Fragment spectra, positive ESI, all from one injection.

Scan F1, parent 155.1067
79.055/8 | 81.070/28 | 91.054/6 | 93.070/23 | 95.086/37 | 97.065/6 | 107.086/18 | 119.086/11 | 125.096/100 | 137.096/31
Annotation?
The ion is C9H15O2+. Estimated probability 1.00. Eluted at 2.5 min.
Peaks: 125.096 C8H13O+ loss of CH2O; 119.086 C9H11+ loss of 2 H2O; 107.086 C8H11+ loss of CH4O2; 97.065 C6H9O+ loss of C3H6O; 95.086 C7H11+ loss of C2H4O2; 93.070 C7H9+ loss of C2H6O2; 91.054 C7H7+ loss of C2H8O2; 81.070 C6H9+ loss of C3H6O2; 79.055 C6H7+ loss of C3H8O2

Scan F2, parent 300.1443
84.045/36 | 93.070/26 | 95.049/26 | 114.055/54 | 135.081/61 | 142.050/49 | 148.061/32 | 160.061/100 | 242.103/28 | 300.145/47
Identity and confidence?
Ion C14H22NO6+, likely [M+H]+ of C14H21NO6; structure open. Estimated probability 0.93. Eluted at 2.5 min.
Peaks: 300.145 C14H22NO6+ precursor; 242.103 C11H16NO5+ loss of C3H6O; 160.061 C6H10NO4+; 148.061 C5H10NO4+; 142.050 C6H8NO3+; 135.081 C9H11O+; 114.055 C5H8NO2+; 95.049 C6H7O+; 93.070 C7H9+; 84.045 C4H6NO+

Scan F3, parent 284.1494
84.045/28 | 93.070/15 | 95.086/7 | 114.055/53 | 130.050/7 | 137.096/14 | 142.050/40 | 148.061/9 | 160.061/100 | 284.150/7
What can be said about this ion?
Ion C14H22NO5+, likely [M+H]+ of C14H21NO5; structure open. Estimated probability 0.76. Eluted at 2.5 min.
Peaks: 284.150 C14H22NO5+ precursor; 160.061 C6H10NO4+; 148.061 C5H10NO4+; 142.050 C6H8NO3+; 130.050 C5H8NO3+; 114.055 C5H8NO2+; 95.086 C7H11+; 93.070 C7H9+; 84.045 C4H6NO+

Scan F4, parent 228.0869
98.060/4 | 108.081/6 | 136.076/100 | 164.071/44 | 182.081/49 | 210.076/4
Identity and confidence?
The ion is C10H14NO5+. Likely class: Carboxylic acids and derivatives. Estimated probability 1.00. Eluted at 2.5 min.
Peaks: 182.081 C9H12NO3+ loss of CH2O2; 164.071 C9H10NO2+ loss of CH2O2 + H2O; 136.076 C8H10NO+ loss of C2H4O4; 108.081 C7H10N+

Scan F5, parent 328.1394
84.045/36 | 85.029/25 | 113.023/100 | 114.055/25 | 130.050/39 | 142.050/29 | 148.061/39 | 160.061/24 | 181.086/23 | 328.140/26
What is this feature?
Ion C15H22NO7+, likely [M+H]+ of C15H21NO7; structure open. Estimated probability 0.97. Eluted at 2.5 min.
Peaks: 328.140 C15H22NO7+ precursor; 181.086 C10H13O3+; 160.061 C6H10NO4+; 148.061 C5H10NO4+; 142.050 C6H8NO3+; 130.050 C5H8NO3+; 114.055 C5H8NO2+; 113.023 C5H5O3+; 85.029 C4H5O2+; 84.045 C4H6NO+

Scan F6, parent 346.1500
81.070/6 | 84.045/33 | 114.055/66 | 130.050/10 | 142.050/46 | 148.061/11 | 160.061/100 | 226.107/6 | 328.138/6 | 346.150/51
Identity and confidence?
The ion is C15H24NO8+. Estimated probability 1.00. Eluted at 2.6 min.
Peaks: 346.150 C15H24NO8+ precursor; 226.107 C11H16NO4+; 160.061 C6H10NO4+; 148.061 C5H10NO4+; 142.050 C6H8NO3+; 130.050 C5H8NO3+; 114.055 C5H8NO2+; 84.045 C4H6NO+; 81.070 C6H9+

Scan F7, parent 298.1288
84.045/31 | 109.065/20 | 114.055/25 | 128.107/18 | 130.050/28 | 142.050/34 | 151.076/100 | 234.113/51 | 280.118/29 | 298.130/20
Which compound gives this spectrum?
The ion is C14H20NO6+. Likely class: Carboxylic acids and derivatives. Estimated probability 1.00. Eluted at 2.6 min.
Peaks: 298.130 C14H20NO6+ precursor; 280.118 C14H18NO5+ loss of H2O; 234.113 C13H16NO3+ loss of CH2O2 + H2O; 151.076 C9H11O2+; 142.050 C6H8NO3+; 130.050 C5H8NO3+; 128.107 C7H14NO+; 114.055 C5H8NO2+; 109.065 C7H9O+; 84.045 C4H6NO+

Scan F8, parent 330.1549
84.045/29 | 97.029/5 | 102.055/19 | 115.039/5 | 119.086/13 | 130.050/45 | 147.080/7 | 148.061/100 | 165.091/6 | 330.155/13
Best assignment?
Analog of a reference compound (CC(=CCNC(CCC(=O)O)C(=O)O)CCC=C(C)C(=O)O); mass difference +15.9949, +O. So [M+H]+ of C15H23NO7. The formula is firmer than the structure. Eluted at 2.6 min.
Peaks: 330.155 C15H24NO7+ precursor; 165.091 C10H13O2+; 148.061 C5H10NO4+; 147.080 C10H11O+; 130.050 C5H8NO3+; 102.055 C4H8NO2+; 84.045 C4H6NO+

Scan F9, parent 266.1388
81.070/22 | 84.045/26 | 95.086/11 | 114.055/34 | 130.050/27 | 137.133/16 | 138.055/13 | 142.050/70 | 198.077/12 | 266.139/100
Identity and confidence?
The ion is C14H20NO4+. Likely class: Carboxylic acids and derivatives. Estimated probability 1.00. Eluted at 2.6 min.
Peaks: 266.139 C14H20NO4+ precursor; 198.077 C9H12NO4+ loss of C5H8; 142.050 C6H8NO3+; 138.055 C7H8NO2+; 137.133 C10H17+; 130.050 C5H8NO3+; 114.055 C5H8NO2+; 95.086 C7H11+; 84.045 C4H6NO+; 81.070 C6H9+

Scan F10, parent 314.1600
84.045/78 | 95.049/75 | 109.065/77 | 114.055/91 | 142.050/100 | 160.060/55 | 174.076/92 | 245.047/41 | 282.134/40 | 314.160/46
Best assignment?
The ion is C15H24NO6+. Estimated probability 0.99. Eluted at 2.7 min.
Peaks: 314.160 C15H24NO6+ precursor; 282.134 C14H20NO5+ loss of CH4O; 174.076 C7H12NO4+; 160.060 C6H10NO4+; 142.050 C6H8NO3+; 114.055 C5H8NO2+; 109.065 C7H9O+; 95.049 C6H7O+; 84.045 C4H6NO+

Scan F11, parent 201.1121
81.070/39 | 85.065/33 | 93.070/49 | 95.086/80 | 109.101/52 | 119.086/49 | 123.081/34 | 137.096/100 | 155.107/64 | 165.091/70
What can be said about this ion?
The ion is C10H17O4+. Estimated probability 0.99. Eluted at 2.7 min.
Peaks: 165.091 C10H13O2+ loss of 2 H2O; 155.107 C9H15O2+ loss of CH2O2; 123.081 C8H11O+ loss of C2H6O3; 119.086 C9H11+ loss of CH6O4; 109.101 C8H13+ loss of C2H4O4; 95.086 C7H11+; 93.070 C7H9+; 85.065 C5H9O+; 81.070 C6H9+

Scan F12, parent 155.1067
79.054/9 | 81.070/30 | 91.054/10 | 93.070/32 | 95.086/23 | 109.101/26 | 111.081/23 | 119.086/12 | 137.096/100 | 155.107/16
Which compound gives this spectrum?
The ion is C9H15O2+. Estimated probability 1.00. Possibly an in-source product of F11. Eluted at 2.7 min.
Peaks: 155.107 C9H15O2+ precursor; 119.086 C9H11+ loss of 2 H2O; 111.081 C7H11O+ loss of C2H4O; 109.101 C8H13+ loss of CH2O2; 95.086 C7H11+ loss of C2H4O2; 93.070 C7H9+ loss of C2H6O2; 91.054 C7H7+ loss of C2H8O2; 81.070 C6H9+ loss of C3H6O2; 79.054 C6H7+ loss of C3H8O2

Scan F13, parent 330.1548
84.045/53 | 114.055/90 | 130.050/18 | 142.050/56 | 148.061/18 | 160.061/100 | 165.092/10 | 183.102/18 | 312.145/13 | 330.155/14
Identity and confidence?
The ion is C15H24NO7+. Estimated probability 1.00. Eluted at 2.7 min.
Peaks: 330.155 C15H24NO7+ precursor; 312.145 C15H22NO6+ loss of H2O; 183.102 C10H15O3+; 165.092 C10H13O2+; 160.061 C6H10NO4+; 148.061 C5H10NO4+; 142.050 C6H8NO3+; 130.050 C5H8NO3+; 114.055 C5H8NO2+; 84.045 C4H6NO+

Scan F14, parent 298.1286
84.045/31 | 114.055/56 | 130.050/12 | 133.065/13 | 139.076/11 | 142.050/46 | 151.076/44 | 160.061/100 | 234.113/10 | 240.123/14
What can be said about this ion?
The ion is C14H20NO6+. Estimated probability 1.00. Eluted at 2.7 min.
Peaks: 240.123 C12H18NO4+ loss of C2H2O2; 234.113 C13H16NO3+ loss of CH2O2 + H2O; 160.061 C6H10NO4+; 151.076 C9H11O2+; 142.050 C6H8NO3+; 139.076 C8H11O2+; 133.065 C9H9O+; 130.050 C5H8NO3+; 114.055 C5H8NO2+; 84.045 C4H6NO+

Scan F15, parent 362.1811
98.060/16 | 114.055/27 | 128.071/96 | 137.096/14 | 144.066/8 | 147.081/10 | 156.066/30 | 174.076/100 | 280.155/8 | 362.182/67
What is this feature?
The ion is C16H28NO8+. Estimated probability 0.99. Eluted at 2.7 min.
Peaks: 362.182 C16H28NO8+ precursor; 280.155 C15H22NO4+ loss of CH6O4; 174.076 C7H12NO4+; 156.066 C7H10NO3+; 147.081 C10H11O+; 144.066 C6H10NO3+; 128.071 C6H10NO2+; 114.055 C5H8NO2+; 98.060 C5H8NO+

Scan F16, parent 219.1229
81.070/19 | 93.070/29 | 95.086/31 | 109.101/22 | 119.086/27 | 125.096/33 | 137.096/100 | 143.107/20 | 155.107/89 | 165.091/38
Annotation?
Ion C10H19O5+, likely [M+H]+ of C10H18O5; structure open. Estimated probability 0.99. Eluted at 2.8 min.
Peaks: 165.091 C10H13O2+ loss of 3 H2O; 155.107 C9H15O2+ loss of CH2O2 + H2O; 143.107 C8H15O2+ loss of C2H4O3; 125.096 C8H13O+ loss of C2H6O4; 119.086 C9H11+; 109.101 C8H13+; 95.086 C7H11+; 93.070 C7H9+; 81.070 C6H9+

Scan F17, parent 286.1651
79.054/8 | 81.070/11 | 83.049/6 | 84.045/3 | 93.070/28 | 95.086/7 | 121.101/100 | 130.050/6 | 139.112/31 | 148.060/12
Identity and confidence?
The ion is C14H24NO5+. Estimated probability 1.00. Eluted at 2.8 min.
Peaks: 148.060 C5H10NO4+; 139.112 C9H15O+; 130.050 C5H8NO3+; 95.086 C7H11+; 93.070 C7H9+; 83.049 C5H7O+; 81.070 C6H9+; 79.054 C6H7+

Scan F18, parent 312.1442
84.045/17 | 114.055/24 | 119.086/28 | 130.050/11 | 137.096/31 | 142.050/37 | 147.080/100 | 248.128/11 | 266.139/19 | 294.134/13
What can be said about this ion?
The ion is C15H22NO6+. Estimated probability 1.00. Eluted at 2.8 min.
Peaks: 294.134 C15H20NO5+ loss of H2O; 266.139 C14H20NO4+ loss of CH2O2; 248.128 C14H18NO3+ loss of CH2O2 + H2O; 147.080 C10H11O+; 142.050 C6H8NO3+; 130.050 C5H8NO3+; 119.086 C9H11+; 114.055 C5H8NO2+; 84.045 C4H6NO+

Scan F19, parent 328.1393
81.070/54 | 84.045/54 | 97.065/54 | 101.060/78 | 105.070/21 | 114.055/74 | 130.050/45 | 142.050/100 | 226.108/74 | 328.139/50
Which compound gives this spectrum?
Ion C15H22NO7+, likely [M+H]+ of C15H21NO7; structure open. Estimated probability 0.71. Eluted at 2.8 min.
Peaks: 328.139 C15H22NO7+ precursor; 226.108 C11H16NO4+; 142.050 C6H8NO3+; 130.050 C5H8NO3+; 114.055 C5H8NO2+; 105.070 C8H9+; 101.060 C5H9O2+; 97.065 C6H9O+; 84.045 C4H6NO+; 81.070 C6H9+

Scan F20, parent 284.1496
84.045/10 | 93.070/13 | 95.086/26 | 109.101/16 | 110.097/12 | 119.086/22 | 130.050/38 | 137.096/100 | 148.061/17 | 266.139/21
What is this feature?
The ion is C14H22NO5+. Estimated probability 1.00. Eluted at 2.8 min.
Peaks: 266.139 C14H20NO4+ loss of H2O; 148.061 C5H10NO4+; 130.050 C5H8NO3+; 119.086 C9H11+; 110.097 C7H12N+; 109.101 C8H13+; 95.086 C7H11+; 93.070 C7H9+; 84.045 C4H6NO+

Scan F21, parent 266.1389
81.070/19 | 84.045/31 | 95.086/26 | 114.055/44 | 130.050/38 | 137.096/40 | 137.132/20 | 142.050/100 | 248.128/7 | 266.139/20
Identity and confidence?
The ion is C14H20NO4+. Likely class: Carboxylic acids and derivatives. Estimated probability 1.00. Eluted at 2.8 min.
Peaks: 266.139 C14H20NO4+ precursor; 248.128 C14H18NO3+ loss of H2O; 142.050 C6H8NO3+; 137.132 C10H17+; 130.050 C5H8NO3+; 114.055 C5H8NO2+; 95.086 C7H11+; 84.045 C4H6NO+; 81.070 C6H9+

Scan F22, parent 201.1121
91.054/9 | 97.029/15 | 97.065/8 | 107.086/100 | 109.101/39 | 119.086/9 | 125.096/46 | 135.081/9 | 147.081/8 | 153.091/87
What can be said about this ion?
Ion C10H17O4+, likely [M+H]+ of C10H16O4; structure open. Estimated probability 0.91. Eluted at 2.8 min.
Chance of each structure for C10H16O4 [M+H]+: Alyxialactone, CC1C(O)CC2C(CO)C(=O)OCC12 20%; none of these 80%
Peaks: 153.091 C9H13O2+ loss of CH4O2; 147.081 C10H11O+ loss of 3 H2O; 135.081 C9H11O+ loss of CH6O3; 125.096 C8H13O+ loss of C2H4O3; 119.086 C9H11+ loss of CH6O4; 109.101 C8H13+ loss of C2H4O4; 107.086 C8H11+ loss of C2H6O4; 97.065 C6H9O+; 97.029 C5H5O2+; 91.054 C7H7+

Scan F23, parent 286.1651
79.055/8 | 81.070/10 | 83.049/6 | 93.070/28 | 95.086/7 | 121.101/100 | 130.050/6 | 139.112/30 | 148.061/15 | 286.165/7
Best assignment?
The ion is C14H24NO5+. Estimated probability 1.00. Eluted at 2.9 min.
Peaks: 286.165 C14H24NO5+ precursor; 148.061 C5H10NO4+; 139.112 C9H15O+; 130.050 C5H8NO3+; 95.086 C7H11+; 93.070 C7H9+; 83.049 C5H7O+; 81.070 C6H9+; 79.055 C6H7+

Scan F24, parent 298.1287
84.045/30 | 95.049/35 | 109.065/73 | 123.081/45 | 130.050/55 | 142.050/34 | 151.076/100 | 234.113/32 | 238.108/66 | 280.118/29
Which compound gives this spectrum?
The ion is C14H20NO6+. Likely class: Carboxylic acids and derivatives. Estimated probability 1.00. Eluted at 2.9 min.
Peaks: 280.118 C14H18NO5+ loss of H2O; 238.108 C12H16NO4+ loss of C2H4O2; 234.113 C13H16NO3+ loss of CH2O2 + H2O; 151.076 C9H11O2+; 142.050 C6H8NO3+; 130.050 C5H8NO3+; 123.081 C8H11O+; 109.065 C7H9O+; 95.049 C6H7O+; 84.045 C4H6NO+

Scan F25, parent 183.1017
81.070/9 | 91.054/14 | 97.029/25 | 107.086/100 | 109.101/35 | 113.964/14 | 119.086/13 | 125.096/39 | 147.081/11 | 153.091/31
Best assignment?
The ion is C10H15O3+. Estimated probability 1.00. Eluted at 2.9 min.
Peaks: 153.091 C9H13O2+ loss of CH2O; 147.081 C10H11O+ loss of 2 H2O; 125.096 C8H13O+ loss of C2H2O2; 119.086 C9H11+ loss of CH2O2 + H2O; 109.101 C8H13+ loss of C2H2O3; 107.086 C8H11+ loss of C2H4O3; 97.029 C5H5O2+ loss of C5H10O; 91.054 C7H7+ loss of C3H8O3; 81.070 C6H9+

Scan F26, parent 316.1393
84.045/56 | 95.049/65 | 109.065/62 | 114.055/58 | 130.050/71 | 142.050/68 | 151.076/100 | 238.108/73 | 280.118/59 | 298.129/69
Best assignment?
The ion is C14H22NO7+. Estimated probability 1.00. Eluted at 2.9 min.
Peaks: 298.129 C14H20NO6+ loss of H2O; 280.118 C14H18NO5+ loss of 2 H2O; 238.108 C12H16NO4+ loss of C2H6O3; 151.076 C9H11O2+; 142.050 C6H8NO3+; 130.050 C5H8NO3+; 114.055 C5H8NO2+; 109.065 C7H9O+; 95.049 C6H7O+; 84.045 C4H6NO+

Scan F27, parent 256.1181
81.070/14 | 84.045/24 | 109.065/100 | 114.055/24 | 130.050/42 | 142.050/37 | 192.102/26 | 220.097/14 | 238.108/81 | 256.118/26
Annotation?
Ion C12H18NO5+, likely [M+H]+ of C12H17NO5; structure open. Likely class: Carboxylic acids and derivatives. Estimated probability 0.87. Eluted at 2.9 min.
Peaks: 256.118 C12H18NO5+ precursor; 238.108 C12H16NO4+ loss of H2O; 220.097 C12H14NO3+ loss of 2 H2O; 192.102 C11H14NO2+ loss of CH2O2 + H2O; 142.050 C6H8NO3+; 130.050 C5H8NO3+; 114.055 C5H8NO2+; 109.065 C7H9O+; 84.045 C4H6NO+; 81.070 C6H9+

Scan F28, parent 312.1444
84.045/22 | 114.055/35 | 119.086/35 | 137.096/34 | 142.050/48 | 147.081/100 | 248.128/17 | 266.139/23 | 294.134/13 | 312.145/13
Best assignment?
Ion C15H22NO6+, likely [M+H]+ of C15H21NO6; structure open. Estimated probability 0.87. Eluted at 2.9 min.
Peaks: 312.145 C15H22NO6+ precursor; 294.134 C15H20NO5+ loss of H2O; 266.139 C14H20NO4+ loss of CH2O2; 248.128 C14H18NO3+ loss of CH2O2 + H2O; 147.081 C10H11O+; 142.050 C6H8NO3+; 119.086 C9H11+; 114.055 C5H8NO2+; 84.045 C4H6NO+

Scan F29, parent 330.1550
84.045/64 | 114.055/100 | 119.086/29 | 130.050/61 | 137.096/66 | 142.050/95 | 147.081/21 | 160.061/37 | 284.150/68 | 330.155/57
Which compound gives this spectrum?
Ion C15H24NO7+, likely [M+H]+ of C15H23NO7; structure open. Estimated probability 0.94. Eluted at 2.9 min.
Peaks: 330.155 C15H24NO7+ precursor; 284.150 C14H22NO5+ loss of CH2O2; 160.061 C6H10NO4+; 147.081 C10H11O+; 142.050 C6H8NO3+; 130.050 C5H8NO3+; 119.086 C9H11+; 114.055 C5H8NO2+; 84.045 C4H6NO+

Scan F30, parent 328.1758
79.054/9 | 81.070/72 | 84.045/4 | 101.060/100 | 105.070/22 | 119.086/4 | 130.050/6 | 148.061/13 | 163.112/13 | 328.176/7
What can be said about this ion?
The ion is C16H26NO6+. Estimated probability 0.97. Eluted at 2.9 min.
Peaks: 328.176 C16H26NO6+ precursor; 163.112 C11H15O+; 148.061 C5H10NO4+; 130.050 C5H8NO3+; 119.086 C9H11+; 105.070 C8H9+; 101.060 C5H9O2+; 84.045 C4H6NO+; 81.070 C6H9+; 79.054 C6H7+

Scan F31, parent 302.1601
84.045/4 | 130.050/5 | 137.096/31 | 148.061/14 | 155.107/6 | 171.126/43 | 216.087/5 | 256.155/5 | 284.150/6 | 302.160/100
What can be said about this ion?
Ion C14H24NO6+, likely [M+H]+ of C14H23NO6; structure open. Likely class: Carboxylic acids and derivatives. Estimated probability 0.86. Eluted at 2.9 min.
Peaks: 302.160 C14H24NO6+ precursor; 284.150 C14H22NO5+ loss of H2O; 256.155 C13H22NO4+ loss of CH2O2; 216.087 C9H14NO5+ loss of C5H10O; 155.107 C9H15O2+; 148.061 C5H10NO4+; 130.050 C5H8NO3+; 84.045 C4H6NO+

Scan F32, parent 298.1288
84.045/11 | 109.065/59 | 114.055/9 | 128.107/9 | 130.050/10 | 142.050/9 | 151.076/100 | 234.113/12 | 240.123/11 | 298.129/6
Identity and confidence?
The ion is C14H20NO6+. Estimated probability 1.00. Eluted at 3.0 min.
Peaks: 298.129 C14H20NO6+ precursor; 240.123 C12H18NO4+ loss of C2H2O2; 234.113 C13H16NO3+ loss of CH2O2 + H2O; 151.076 C9H11O2+; 142.050 C6H8NO3+; 130.050 C5H8NO3+; 128.107 C7H14NO+; 114.055 C5H8NO2+; 109.065 C7H9O+; 84.045 C4H6NO+

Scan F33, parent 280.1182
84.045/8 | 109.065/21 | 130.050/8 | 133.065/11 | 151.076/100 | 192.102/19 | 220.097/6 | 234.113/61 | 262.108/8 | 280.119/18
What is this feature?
The ion is C14H18NO5+. Estimated probability 1.00. Eluted at 3.0 min.
Peaks: 280.119 C14H18NO5+ precursor; 262.108 C14H16NO4+ loss of H2O; 234.113 C13H16NO3+ loss of CH2O2; 220.097 C12H14NO3+ loss of C2H4O2; 192.102 C11H14NO2+ loss of C3H4O3; 151.076 C9H11O2+; 133.065 C9H9O+; 130.050 C5H8NO3+; 109.065 C7H9O+; 84.045 C4H6NO+

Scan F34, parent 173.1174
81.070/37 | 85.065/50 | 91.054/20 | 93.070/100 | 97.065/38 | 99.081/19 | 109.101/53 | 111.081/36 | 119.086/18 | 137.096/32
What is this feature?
The ion is C9H17O3+. Estimated probability 0.99. Eluted at 3.0 min.
Peaks: 119.086 C9H11+ loss of 3 H2O; 111.081 C7H11O+ loss of C2H6O2; 109.101 C8H13+ loss of CH2O2 + H2O; 99.081 C6H11O+ loss of C3H6O2; 97.065 C6H9O+ loss of C3H8O2; 93.070 C7H9+ loss of C2H8O3; 91.054 C7H7+ loss of C2H10O3; 85.065 C5H9O+ loss of C4H8O2; 81.070 C6H9+ loss of C3H8O3

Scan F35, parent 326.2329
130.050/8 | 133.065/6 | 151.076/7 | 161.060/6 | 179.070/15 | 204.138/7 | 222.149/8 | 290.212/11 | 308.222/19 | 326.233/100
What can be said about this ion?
The ion is C18H32NO4+. Estimated probability 0.99. Eluted at 3.0 min.
Peaks: 326.233 C18H32NO4+ precursor; 308.222 C18H30NO3+ loss of H2O; 290.212 C18H28NO2+ loss of 2 H2O; 222.149 C13H20NO2+; 179.070 C10H11O3+; 161.060 C10H9O2+; 151.076 C9H11O2+; 133.065 C9H9O+; 130.050 C5H8NO3+

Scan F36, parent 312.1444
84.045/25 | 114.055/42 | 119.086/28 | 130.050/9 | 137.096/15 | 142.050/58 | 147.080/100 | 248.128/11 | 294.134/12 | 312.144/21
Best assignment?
Ion C15H22NO6+, likely [M+H]+ of C15H21NO6; structure open. Estimated probability 0.87. Eluted at 3.0 min.
Peaks: 312.144 C15H22NO6+ precursor; 294.134 C15H20NO5+ loss of H2O; 248.128 C14H18NO3+ loss of CH2O2 + H2O; 147.080 C10H11O+; 142.050 C6H8NO3+; 130.050 C5H8NO3+; 119.086 C9H11+; 114.055 C5H8NO2+; 84.045 C4H6NO+

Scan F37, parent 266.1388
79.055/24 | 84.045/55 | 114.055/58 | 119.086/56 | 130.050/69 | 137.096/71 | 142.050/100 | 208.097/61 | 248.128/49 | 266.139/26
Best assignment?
The ion is C14H20NO4+. Estimated probability 1.00. Eluted at 3.0 min.
Peaks: 266.139 C14H20NO4+ precursor; 248.128 C14H18NO3+ loss of H2O; 208.097 C11H14NO3+ loss of C3H6O; 142.050 C6H8NO3+; 130.050 C5H8NO3+; 119.086 C9H11+; 114.055 C5H8NO2+; 84.045 C4H6NO+; 79.055 C6H7+

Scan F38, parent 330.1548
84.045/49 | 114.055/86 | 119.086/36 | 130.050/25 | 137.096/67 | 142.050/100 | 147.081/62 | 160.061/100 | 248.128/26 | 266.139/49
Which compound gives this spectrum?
Ion C15H24NO7+, likely [M+H]+ of C15H23NO7; structure open. Likely class: Carboxylic acids and derivatives. Estimated probability 0.94. Eluted at 3.0 min.
Peaks: 266.139 C14H20NO4+ loss of CH2O2 + H2O; 248.128 C14H18NO3+ loss of CH6O4; 160.061 C6H10NO4+; 147.081 C10H11O+; 142.050 C6H8NO3+; 130.050 C5H8NO3+; 119.086 C9H11+; 114.055 C5H8NO2+; 84.045 C4H6NO+

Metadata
Mass spectrometer: Q Exactive
Sample: run type: standard; method: Q Exactive; material: 7'-COOH-L-NGG
Study: 220420 PcuspJA EnvMetabOrbi
Keywords: Ocean
